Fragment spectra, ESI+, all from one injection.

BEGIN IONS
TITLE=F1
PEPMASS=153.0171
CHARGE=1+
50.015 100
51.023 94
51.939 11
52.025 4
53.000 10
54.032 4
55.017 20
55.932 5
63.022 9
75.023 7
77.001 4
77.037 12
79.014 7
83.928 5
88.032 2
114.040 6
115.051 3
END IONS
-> Ion formula probably C7H5O4+. Confidence 0.80. It comes off at 0.9 min.
Peak formulas, by exact mass: 51.023 C4H3+ | 55.017 C3H3O+ (C4H2O3 lost) | 63.022 C5H3+ (C2H2O4 lost)

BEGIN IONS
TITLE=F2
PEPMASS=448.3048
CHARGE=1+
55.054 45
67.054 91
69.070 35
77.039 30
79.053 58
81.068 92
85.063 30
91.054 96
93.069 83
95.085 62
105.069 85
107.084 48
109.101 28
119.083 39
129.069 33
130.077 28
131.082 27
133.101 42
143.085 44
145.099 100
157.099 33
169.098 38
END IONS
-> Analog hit: [(2E,6Z,10Z)-7,11-bis(acetyloxymethyl)-3,15-dimethylhexadeca-2,6,10,14-tetraenyl] acetate | CC(=O)OCC=C(C)CCC=C(CCC=C(CCC=C(C)C)COC(C)=O)COC(C)=O | [M+NH4]+ | delta -18.0106 | -H2O. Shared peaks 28, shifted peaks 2. Ion formula C26H42NO5+. The scaffold is a hypothesis. It comes off at 1.9 min.
Peak formulas, by exact mass: 55.054 C4H7+ | 67.054 C5H7+ | 69.070 C5H9+ | 77.039 C6H5+ | 79.053 C6H7+ | 81.068 C6H9+ | 91.054 C7H7+ | 93.069 C7H9+ | 95.085 C7H11+ | 105.069 C8H9+ | 107.084 C8H11+ | 109.101 C8H13+ | 129.069 C10H9+ | 133.101 C10H13+ | 143.085 C11H11+ | 145.099 C11H13+ | 157.099 C12H13+

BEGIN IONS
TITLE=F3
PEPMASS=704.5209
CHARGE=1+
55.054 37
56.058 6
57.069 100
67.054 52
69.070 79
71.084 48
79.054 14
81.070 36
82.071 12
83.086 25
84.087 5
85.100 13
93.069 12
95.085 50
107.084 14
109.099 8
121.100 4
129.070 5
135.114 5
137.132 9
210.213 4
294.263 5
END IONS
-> The ion is C38H75NO8P+. Likely class: Glycerophospholipids. Confidence 1.00. It comes off at 2.3 min.
Peak formulas, by exact mass: 55.054 C4H7+ | 57.069 C4H9+ | 67.054 C5H7+ | 69.070 C5H9+ | 71.084 C5H11+ | 79.054 C6H7+ | 81.070 C6H9+ | 83.086 C6H11+ | 85.100 C6H13+ | 93.069 C7H9+ | 95.085 C7H11+ | 107.084 C8H11+ | 121.100 C9H13+ | 129.070 C10H9+ | 137.132 C10H17+

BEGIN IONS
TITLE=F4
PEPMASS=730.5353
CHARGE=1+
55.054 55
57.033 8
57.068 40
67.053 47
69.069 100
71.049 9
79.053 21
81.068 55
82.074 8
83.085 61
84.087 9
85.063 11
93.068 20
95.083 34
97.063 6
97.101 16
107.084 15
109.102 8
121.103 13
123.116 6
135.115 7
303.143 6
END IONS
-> The ion is C40H77NO8P+. Likely class: Glycerophospholipids. Confidence 0.96. It comes off at 2.8 min.
Peak formulas, by exact mass: 55.054 C4H7+ | 57.033 C3H5O+ | 57.068 C4H9+ | 67.053 C5H7+ | 69.069 C5H9+ | 71.049 C4H7O+ | 79.053 C6H7+ | 81.068 C6H9+ | 83.085 C6H11+ | 85.063 C5H9O+ | 93.068 C7H9+ | 97.063 C6H9O+ | 97.101 C7H13+ | 107.084 C8H11+ | 109.102 C8H13+ | 123.116 C9H15+ | 135.115 C10H15+

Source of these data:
Organism or sample type: Antarctic bacteria
MS platform: Agilent QTOF
Study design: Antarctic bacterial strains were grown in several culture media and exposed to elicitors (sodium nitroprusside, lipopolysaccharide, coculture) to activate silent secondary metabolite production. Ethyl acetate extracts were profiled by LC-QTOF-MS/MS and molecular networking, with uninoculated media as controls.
Sample: medium: CGA
Dataset: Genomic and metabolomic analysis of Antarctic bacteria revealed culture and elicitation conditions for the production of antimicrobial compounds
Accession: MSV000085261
